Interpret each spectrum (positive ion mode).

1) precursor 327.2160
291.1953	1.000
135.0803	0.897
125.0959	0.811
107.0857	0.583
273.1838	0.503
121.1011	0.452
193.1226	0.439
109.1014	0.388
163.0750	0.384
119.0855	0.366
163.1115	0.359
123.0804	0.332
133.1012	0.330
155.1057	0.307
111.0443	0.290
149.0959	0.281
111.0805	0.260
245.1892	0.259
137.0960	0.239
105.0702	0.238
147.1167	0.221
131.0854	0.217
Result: No confident match or formula. tR 236 s.

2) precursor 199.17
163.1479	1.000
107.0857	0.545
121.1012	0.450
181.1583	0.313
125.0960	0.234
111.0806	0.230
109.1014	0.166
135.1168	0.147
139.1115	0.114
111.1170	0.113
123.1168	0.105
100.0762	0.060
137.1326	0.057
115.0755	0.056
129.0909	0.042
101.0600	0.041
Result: Neutral losses: H2O (water) to 181.1583, H4O2 (two waters) to 163.1479. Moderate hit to gamma-Dodecalactone, CCCCCCCCC1CCC(=O)O1; C12H22O2 as [M+H]+. The formula is firmer than the structure. tR 238 s.

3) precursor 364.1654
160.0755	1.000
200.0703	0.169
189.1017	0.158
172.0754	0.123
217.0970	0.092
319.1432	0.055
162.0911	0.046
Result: No confident match or formula. tR 240 s.

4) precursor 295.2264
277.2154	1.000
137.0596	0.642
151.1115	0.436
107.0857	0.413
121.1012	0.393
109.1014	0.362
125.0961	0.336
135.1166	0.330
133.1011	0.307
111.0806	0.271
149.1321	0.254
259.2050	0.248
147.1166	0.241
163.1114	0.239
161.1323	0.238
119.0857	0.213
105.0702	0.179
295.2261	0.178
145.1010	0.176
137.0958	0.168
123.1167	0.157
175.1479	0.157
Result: Losses: H2O (water) to 277.2154. Level 3: C18H30O3 | [M+H]+ | FA 18:3;O or isomer. The places of the oxygens and of any double bond are not determined. tR 255 s.

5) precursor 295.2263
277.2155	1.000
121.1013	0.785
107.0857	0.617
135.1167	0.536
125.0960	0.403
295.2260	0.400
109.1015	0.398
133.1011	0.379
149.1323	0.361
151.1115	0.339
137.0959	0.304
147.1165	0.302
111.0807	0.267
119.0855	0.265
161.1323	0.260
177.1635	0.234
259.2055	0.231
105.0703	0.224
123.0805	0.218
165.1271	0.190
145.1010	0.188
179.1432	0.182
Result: Peaks explained: 277.2155 C18H29O2+, 107.0857 C8H11+. C18H30O3, [M+H]+: FA 18:3;O or an isomer (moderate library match). Only the carbons, unsaturation and extra oxygens of the chain are known. tR 260 s.

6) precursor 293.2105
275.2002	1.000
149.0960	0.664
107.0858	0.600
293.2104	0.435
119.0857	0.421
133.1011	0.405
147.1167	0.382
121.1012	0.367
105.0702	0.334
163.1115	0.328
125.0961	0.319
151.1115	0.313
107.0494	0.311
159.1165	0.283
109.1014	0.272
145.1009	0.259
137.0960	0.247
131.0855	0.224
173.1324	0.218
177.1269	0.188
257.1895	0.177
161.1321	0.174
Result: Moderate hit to 8-[3-oxo-2-[(E)-pent-2-enyl]cyclopenten-1-yl]octanoic acid, CCC=CCC1=C(CCCCCCCC(=O)O)CCC1=O; C18H28O3 as [M+H]+. The formula is firmer than the structure. tR 265 s.

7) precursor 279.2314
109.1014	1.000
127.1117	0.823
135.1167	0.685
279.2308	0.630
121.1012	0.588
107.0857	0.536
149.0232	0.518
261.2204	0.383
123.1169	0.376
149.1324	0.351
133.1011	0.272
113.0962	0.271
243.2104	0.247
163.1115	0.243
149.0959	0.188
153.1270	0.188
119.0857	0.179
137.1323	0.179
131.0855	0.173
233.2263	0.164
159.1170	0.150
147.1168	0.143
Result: Tentative: FA 18:3 (C18H30O2, [M+H]+). The chain is known only by its carbons and double bonds. tR 267 s.

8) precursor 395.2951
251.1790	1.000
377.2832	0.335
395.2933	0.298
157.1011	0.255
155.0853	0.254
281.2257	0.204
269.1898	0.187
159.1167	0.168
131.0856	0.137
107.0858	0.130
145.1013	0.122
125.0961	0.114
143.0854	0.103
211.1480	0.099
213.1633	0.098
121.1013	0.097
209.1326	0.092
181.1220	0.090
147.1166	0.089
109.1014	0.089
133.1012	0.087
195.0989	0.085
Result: No confident match or formula. tR 268 s.

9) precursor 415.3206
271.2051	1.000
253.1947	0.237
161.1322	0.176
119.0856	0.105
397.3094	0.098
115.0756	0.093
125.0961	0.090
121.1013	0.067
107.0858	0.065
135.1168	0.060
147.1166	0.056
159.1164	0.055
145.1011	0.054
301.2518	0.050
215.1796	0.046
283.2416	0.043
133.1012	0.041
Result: C27H42O3, [M+H]+: diosgenin or an isomer (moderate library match). CC1CCC2(OC1)OC1CC3C4CC=C5CC(O)CCC5(C)C4CCC3(C)C1C2C. tR 272 s.

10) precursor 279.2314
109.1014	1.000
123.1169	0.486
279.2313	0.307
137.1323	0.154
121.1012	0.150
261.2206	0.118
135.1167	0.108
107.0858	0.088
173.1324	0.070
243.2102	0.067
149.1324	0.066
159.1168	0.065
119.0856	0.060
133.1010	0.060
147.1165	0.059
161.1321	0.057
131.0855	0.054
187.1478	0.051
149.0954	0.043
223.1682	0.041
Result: [M+H]+ of C18H30O2. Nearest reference: FA 18:3; the fit is partial. Double-bond position and branching are not determined. tR 273 s.

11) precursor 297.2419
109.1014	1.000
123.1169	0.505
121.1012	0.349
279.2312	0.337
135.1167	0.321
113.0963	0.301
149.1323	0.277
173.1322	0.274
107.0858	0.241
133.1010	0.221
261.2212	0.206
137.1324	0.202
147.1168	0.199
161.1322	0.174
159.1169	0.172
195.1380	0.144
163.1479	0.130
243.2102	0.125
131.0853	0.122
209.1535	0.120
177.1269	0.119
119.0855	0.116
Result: Main product ions: 123.1169 C9H15+, 109.1014 C8H13+. Tentative: FA 18:2;O (C18H32O3, [M+H]+). tR 273 s.

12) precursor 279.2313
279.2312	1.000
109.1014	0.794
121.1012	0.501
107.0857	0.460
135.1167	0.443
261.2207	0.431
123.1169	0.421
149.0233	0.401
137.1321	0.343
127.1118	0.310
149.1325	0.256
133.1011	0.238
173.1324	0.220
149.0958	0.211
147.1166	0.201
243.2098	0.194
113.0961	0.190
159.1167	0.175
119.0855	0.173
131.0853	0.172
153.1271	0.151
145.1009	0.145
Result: Level 3: C18H30O2 | [M+H]+ | FA 18:3 or isomer. tR 285 s.

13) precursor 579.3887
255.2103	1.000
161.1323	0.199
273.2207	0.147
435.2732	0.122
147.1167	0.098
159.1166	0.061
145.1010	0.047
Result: C33H54O8, [M+H]+: Timosaponin a1 or an isomer (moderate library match). CC1CCC2(OC1)OC1CC3C4CCC5CC(OC6OC(CO)C(O)C(O)C6O)CCC5(C)C4CCC3(C)C1C2C. tR 287 s.

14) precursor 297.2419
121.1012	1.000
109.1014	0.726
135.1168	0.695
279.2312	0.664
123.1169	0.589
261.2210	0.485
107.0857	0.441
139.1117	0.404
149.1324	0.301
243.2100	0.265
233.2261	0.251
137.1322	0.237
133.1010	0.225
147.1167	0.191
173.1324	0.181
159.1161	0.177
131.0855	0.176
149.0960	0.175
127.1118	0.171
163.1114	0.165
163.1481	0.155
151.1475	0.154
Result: Level 3: C18H32O3 | [M+H]+ | FA 18:2;O or isomer. tR 301 s.

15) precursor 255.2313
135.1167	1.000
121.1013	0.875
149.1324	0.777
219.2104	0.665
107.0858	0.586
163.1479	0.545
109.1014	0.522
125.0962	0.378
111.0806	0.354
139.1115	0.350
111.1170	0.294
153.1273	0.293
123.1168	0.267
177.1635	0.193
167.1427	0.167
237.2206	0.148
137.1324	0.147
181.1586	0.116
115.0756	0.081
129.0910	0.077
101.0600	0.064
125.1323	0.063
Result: Tentative: FA 16:1 (C16H30O2, [M+H]+). tR 313 s.

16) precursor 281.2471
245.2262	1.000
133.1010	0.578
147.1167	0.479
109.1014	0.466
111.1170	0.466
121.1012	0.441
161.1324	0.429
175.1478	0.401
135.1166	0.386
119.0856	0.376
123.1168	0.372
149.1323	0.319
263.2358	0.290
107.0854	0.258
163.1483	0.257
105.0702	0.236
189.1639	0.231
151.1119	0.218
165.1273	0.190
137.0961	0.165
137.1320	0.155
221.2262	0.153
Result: Fragment formulas: 245.2262 C18H29+, 147.1167 C11H15+, 135.1166 C10H15+, 133.1010 C10H13+, 111.1170 C8H15+, 109.1014 C8H13+. [M+H]+ of C18H32O2. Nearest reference: FA 18:2; the fit is partial. The chain is known only by its carbons and double bonds. tR 334 s.

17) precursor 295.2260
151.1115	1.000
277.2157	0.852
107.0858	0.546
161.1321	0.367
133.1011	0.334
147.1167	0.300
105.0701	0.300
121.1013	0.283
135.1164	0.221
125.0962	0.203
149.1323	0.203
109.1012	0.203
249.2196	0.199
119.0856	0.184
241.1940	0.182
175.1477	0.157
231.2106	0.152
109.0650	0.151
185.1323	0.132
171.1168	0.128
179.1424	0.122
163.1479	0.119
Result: Neutral losses: H2O (water) to 277.2157. C18H30O3, [M+H]+: FA 18:3;O or an isomer (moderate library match). Only the carbons, unsaturation and extra oxygens of the chain are known. tR 339 s.

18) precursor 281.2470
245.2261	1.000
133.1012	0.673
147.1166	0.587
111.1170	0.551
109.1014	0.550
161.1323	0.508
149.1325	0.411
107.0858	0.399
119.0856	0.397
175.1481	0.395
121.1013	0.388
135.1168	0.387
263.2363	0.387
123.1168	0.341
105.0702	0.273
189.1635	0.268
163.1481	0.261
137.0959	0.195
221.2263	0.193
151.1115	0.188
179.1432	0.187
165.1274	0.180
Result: Fragment formulas: 245.2261 C18H29+, 133.1012 C10H13+. Tentative: FA 18:2 (C18H32O2, [M+H]+). tR 340 s.

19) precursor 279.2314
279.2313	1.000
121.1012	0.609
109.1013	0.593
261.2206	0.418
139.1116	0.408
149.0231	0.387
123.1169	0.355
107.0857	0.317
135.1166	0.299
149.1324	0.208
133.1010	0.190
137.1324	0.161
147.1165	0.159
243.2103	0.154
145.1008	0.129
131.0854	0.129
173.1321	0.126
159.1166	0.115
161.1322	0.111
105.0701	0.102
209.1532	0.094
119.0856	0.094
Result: Losses: H2O (water) to 261.2206. Level 3: C18H30O2 | [M+H]+ | FA 18:3 or isomer. Double-bond position and branching are not determined. tR 342 s.

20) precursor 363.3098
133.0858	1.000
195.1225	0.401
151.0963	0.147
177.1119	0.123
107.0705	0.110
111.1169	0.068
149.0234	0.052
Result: Neutral formula C20H42O5 ([M+H]+); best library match 3,6,9,12-Tetraoxatetracosan-1-ol, SMILES CCCCCCCCCCCCOCCOCCOCCOCCO. Branching and double-bond position are not determined by this spectrum. tR 343 s.

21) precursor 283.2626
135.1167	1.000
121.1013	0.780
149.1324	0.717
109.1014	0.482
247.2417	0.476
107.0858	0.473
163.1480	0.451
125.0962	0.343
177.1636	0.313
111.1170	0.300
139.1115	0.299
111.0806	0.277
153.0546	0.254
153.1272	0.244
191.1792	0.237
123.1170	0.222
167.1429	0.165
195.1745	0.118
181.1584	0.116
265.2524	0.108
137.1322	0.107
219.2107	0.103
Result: Fragments: 149.1324 C11H17+, 135.1167 C10H15+. Level 3: C18H34O2 | [M+H]+ | FA 18:1 or isomer. tR 345 s.

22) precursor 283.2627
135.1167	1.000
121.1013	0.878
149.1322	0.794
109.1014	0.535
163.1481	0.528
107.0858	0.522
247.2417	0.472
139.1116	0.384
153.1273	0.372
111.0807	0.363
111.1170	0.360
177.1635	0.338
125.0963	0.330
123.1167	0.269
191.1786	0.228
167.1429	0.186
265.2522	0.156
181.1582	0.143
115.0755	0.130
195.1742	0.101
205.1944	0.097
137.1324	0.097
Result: Level 3: C18H34O2 | [M+H]+ | FA 18:1 or isomer. tR 357 s.

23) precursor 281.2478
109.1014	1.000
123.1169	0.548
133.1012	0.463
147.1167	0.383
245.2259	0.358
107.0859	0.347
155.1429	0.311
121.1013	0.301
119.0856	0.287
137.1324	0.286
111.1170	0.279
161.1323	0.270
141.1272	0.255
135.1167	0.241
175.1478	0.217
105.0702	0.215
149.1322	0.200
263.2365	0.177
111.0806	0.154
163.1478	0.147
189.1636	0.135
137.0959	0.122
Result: The precursor loses H4O2 (two waters) to 245.2259. Level 3: C18H32O2 | [M+H]+ | FA 18:2 or isomer. The chain is known only by its carbons and double bonds. tR 364 s.

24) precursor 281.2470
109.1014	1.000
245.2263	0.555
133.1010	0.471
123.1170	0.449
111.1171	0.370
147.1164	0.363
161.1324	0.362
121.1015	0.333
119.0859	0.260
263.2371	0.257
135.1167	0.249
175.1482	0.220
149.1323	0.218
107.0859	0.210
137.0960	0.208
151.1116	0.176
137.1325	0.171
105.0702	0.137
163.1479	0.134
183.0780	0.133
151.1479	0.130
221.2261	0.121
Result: Losses: H4O2 (two waters) to 245.2263. [M+H]+ of C18H32O2. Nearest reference: FA 18:2; the fit is partial. Double-bond position and branching are not determined. tR 369 s.

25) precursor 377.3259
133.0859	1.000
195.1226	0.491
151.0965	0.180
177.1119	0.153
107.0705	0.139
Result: Unassigned. tR 370 s.

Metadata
Organisms in the study include: Homo sapiens, Felis catus
Acquired on: qExactive
Preparation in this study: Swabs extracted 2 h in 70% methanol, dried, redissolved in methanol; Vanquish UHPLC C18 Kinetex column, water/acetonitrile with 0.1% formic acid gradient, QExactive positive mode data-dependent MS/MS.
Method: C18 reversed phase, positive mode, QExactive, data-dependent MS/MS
Extract: 70% methanol swab extract
Study: Fermentation Festival Samples GNPS
Keywords: Fermentation
